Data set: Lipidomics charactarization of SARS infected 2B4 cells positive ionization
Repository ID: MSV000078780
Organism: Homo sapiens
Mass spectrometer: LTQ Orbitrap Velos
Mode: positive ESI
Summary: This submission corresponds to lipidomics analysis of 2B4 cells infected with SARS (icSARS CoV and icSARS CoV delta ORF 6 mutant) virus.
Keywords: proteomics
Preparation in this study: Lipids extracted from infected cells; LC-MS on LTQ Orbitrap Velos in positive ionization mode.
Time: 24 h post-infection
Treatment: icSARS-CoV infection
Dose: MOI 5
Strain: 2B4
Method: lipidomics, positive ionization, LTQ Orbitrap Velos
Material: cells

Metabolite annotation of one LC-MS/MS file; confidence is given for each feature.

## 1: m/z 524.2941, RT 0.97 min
95.084 11 C7H11+
104.106 23 C5H14NO+
106.049 44 C3H8NO3+
108.044 36 C6H6NO+
109.100 7 C8H13+
155.009 8 C3H8O5P+
184.072 100 C5H15NO4P+
339.287 62 C21H39O3+ (loss of C3H8NO6P)
464.921 8
505.970 7
Best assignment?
Lipid LPS 18:1 (C24H46NO9P, [M+H]+); chains and positions are not fixed.

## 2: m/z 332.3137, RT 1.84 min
98.983 2
108.044 14
109.047 5
118.085 4 C5H12NO2+
122.080 24 C4H12NO3+
239.049 2
284.293 35 C18H38NO+ (loss of CH4O2)
290.246 3
314.304 4 C19H40NO2+ (loss of H2O)
332.313 100 C19H42NO3+ precursor
Annotation?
Formula C19H41NO3 ([M+H]+), rings plus double bonds: 0. No structure assigned.

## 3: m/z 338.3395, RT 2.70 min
95.085 19 C7H11+
97.101 27 C7H13+
109.100 16 C8H13+
111.116 19 C8H15+
114.090 17 C6H12NO+
128.106 15 C7H14NO+
135.116 22 C10H15+
303.302 55 C22H39+ (loss of H2O + NH3)
321.312 47 C22H41O+ (loss of NH3)
338.339 100 C22H44NO+ precursor
Identity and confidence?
Likely formula C22H43NO ([M+H]+, ion C22H44NO+).

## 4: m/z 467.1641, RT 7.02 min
109.100 2 C8H13+
119.084 4 C9H11+
133.064 10 C9H9O+
265.885 3
289.104 4 C16H17O5+ (loss of C8H11NaO3)
297.875 3
333.091 14 C15H18NaO7+ (loss of C9H10O)
353.051 3
407.212 6
467.163 100 C24H28NaO8+ precursor
Which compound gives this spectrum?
The ion is C24H28NaO8+.

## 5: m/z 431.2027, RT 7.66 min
98.983 13
107.085 15 C8H11+
119.085 100 C9H11+
133.064 5 C9H9O+
135.079 54 C9H11O+
158.963 9
208.951 3
361.023 2
413.073 3
Best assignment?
The ion is C24H31O7+.

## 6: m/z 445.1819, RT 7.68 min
119.085 100 C9H11+
131.048 5 C9H7O+
133.064 17 C9H9O+
149.059 48 C9H9O2+
341.015 3
359.026 6
Which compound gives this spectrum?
The ion is C24H29O8+.

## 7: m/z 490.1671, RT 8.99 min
97.028 4
119.085 100 C9H11+
120.092 5
133.064 57 C9H9O+
134.072 5
135.079 8 C9H11O+
148.051 4
149.059 20 C9H9O2+
150.067 5
163.038 14 C9H7O3+
Which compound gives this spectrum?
Level 4: C24H28NO10+.

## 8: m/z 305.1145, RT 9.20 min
107.049 3
122.080 2
165.069 1
183.079 4 C13H11O+ (loss of C7H6O2)
193.063 1
199.074 2
211.074 67 C14H11O2+ (loss of C6H6O)
256.262 1
305.115 100 C20H17O3+ precursor
Annotation?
The ion is C20H17O3+.

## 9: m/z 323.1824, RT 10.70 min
101.059 5 C5H9O2+
107.048 4 C7H7O+
149.059 10 C9H9O2+ (loss of C9H18O3)
159.079 2
161.080 17 C7H13O4+ (loss of C11H14O)
163.110 60 C11H15O+ (loss of C7H12O4)
205.121 2
267.121 18 C14H19O5+ (loss of C4H8)
323.183 100 C18H27O5+ precursor
Best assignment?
Best ion formula, uncertain: C18H27O5+.
Chance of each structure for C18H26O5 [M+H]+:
- CC(C)(C)c1cc(CCC(=O)OCC2(CO)COC2)ccc1O (in silico), p=14%
- other, p=86%

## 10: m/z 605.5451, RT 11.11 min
93.069 17 C7H9+
95.085 100 C7H11+
97.101 42 C7H13+
107.085 15 C8H11+
109.100 64 C8H13+
111.116 18 C8H15+
121.100 38 C9H13+
123.116 26 C9H15+
135.079 16 C9H11O+
135.116 31 C10H15+
Which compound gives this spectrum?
Likely formula C39H74O5 ([M+H-H2O]+, ion C39H73O4+). Likely class: Glycerolipids.

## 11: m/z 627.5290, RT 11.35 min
91.054 18 C7H7+
93.069 14 C7H9+
95.085 35 C7H11+
105.069 17 C8H9+
109.100 20 C8H13+
119.085 26 C9H11+
133.100 19 C10H13+
203.178 16 C15H23+
341.302 100 C21H41O3+
627.530 18 C41H71O4+ precursor
Identity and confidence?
Likely formula C41H72O5 ([M+H-H2O]+, ion C41H71O4+).

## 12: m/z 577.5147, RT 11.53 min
95.085 100 C7H11+
97.101 47 C7H13+
109.100 67 C8H13+
111.116 20 C8H15+
121.100 39 C9H13+
123.116 39 C9H15+
135.116 34 C10H15+
149.022 41
193.048 29
577.514 85 C37H69O4+ precursor
Which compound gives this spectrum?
The ion is C37H69O4+. Likely class: Glycerolipids.

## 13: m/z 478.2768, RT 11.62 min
103.038 46 C4H7O3+
135.079 76 C9H11O+
151.071 11
173.095 12 C12H13O+
236.098 9
237.110 100 C13H17O4+
265.178 48 C16H25O3+
394.087 17
418.991 9
478.276 26 C26H40NO7+ precursor
Best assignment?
Likely formula C26H36O7 ([M+NH4]+, ion C26H40NO7+). Likely class: Benzene and substituted derivatives.
Chance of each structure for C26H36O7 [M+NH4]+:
- CCCCOCC(O)COc1ccc(C(C)(C)c2ccc(OCC(O)COC=O)cc2)cc1 (in silico), p=16%
- CC(C)COCC(O)COc1ccc(C(C)(C)c2ccc(OCC(O)COC=O)cc2)cc1 (in silico), p=5%
- other, p=79%

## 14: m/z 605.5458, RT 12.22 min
93.069 17 C7H9+
95.085 100 C7H11+
97.100 44 C7H13+
107.085 16 C8H11+
109.100 59 C8H13+
111.116 20 C8H15+
121.100 39 C9H13+
123.116 28 C9H15+
135.116 36 C10H15+
149.131 14 C11H17+
Identity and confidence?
The ion is C39H73O4+. Likely class: Glycerolipids.

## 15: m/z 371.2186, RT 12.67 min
147.116 8 C11H15+
149.095 20 C10H13O+
153.090 7 C9H13O2+
175.110 11 C12H15O+ (loss of C11H16O3)
297.146 20 C19H21O3+ (loss of C4H10O)
311.198 13 C21H27O2+ (loss of C2H4O2)
315.157 8 C19H23O4+ (loss of C4H8)
325.214 26 C22H29O2+ (loss of CH2O2)
353.209 14 C23H29O3+ (loss of H2O)
371.219 100 C23H31O4+ precursor
Identity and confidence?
The ion is C23H31O4+.

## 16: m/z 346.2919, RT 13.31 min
104.070 27 C4H10NO2+
120.065 1
122.080 9 C4H12NO3+
160.096 4 C7H14NO3+ (loss of C12H26O)
164.090 56 C6H14NO4+ (loss of C13H26)
225.220 3 C15H29O+ (loss of C4H11NO3)
260.257 5 C15H34NO2+ (loss of C4H6O2)
298.273 1
314.221 2
346.292 100 C19H40NO4+ precursor
What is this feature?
The ion is C19H40NO4+.

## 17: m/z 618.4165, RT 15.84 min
117.054 9 C5H9O3+
121.064 33 C8H9O+
133.085 73 C6H13O3+
147.079 17 C10H11O+
165.090 41 C10H13O2+
177.111 17 C8H17O4+
205.105 16 C9H17O5+
209.116 17 C12H17O3+
247.204 61 C17H27O+
291.230 100 C19H31O2+
Identity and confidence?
Likely formula C32H56O10 ([M+NH4]+, ion C32H60NO10+).
Chance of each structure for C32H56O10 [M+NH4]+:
- CCCCCCCCCc1ccc(OCCOCCOCCOCCOCCOCCOCCOCCC(=O)O)cc1, p=48%
- CCCCCCCCCc1ccc(OCCOCCOCCOCCOCCOCCOCCOCC(=O)OC)cc1, p=6%
- other, p=46%

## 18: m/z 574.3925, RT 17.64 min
103.038 33 C4H7O3+
117.054 100 C5H9O3+
117.090 22 C6H13O2+
121.064 30 C8H9O+
133.085 17 C6H13O3+
165.090 38 C10H13O2+
184.072 27 C9H12O4+•
209.116 13 C12H17O3+
247.204 35 C17H27O+
291.230 52 C19H31O2+
Identity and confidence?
Likely formula C30H52O9 ([M+NH4]+, ion C30H56NO9+).
Chance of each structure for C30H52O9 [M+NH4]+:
- CCCCCCCCCc1ccc(OCCOCCOCCOCCOCCOCCOCC(=O)OC)cc1, p=43%
- CCCCCCCCCc1ccc(OCCOCCOCCOCCOCCOCCOCCC(=O)O)cc1, p=14%
- other, p=43%

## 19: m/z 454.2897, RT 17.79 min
210.184 4
254.245 3
257.244 4
313.271 100 C19H37O3+ (loss of C2H8NO4P)
315.227 3
351.202 3
383.211 8
415.314 14
416.317 10
454.295 23
Identity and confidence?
LPE 16:0, C21H44NO7P, [M+H]+; lysophosphatidylethanolamine by its class-specific fragments.

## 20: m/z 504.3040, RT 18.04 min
120.965 18
163.014 18 C5H8O4P+
164.007 17
340.290 21
363.286 58 C23H39O3+ (loss of C2H8NO4P)
403.174 100
404.176 28
445.267 56 C23H42O6P+ (loss of C2H5NO)
467.286 36
468.289 21
Identity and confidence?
Fragments are those of a lysophosphatidylethanolamine. Mass fits LPE 20:3, C25H46NO7P, as [M+H]+. The chain is known only by its carbons and double bonds.
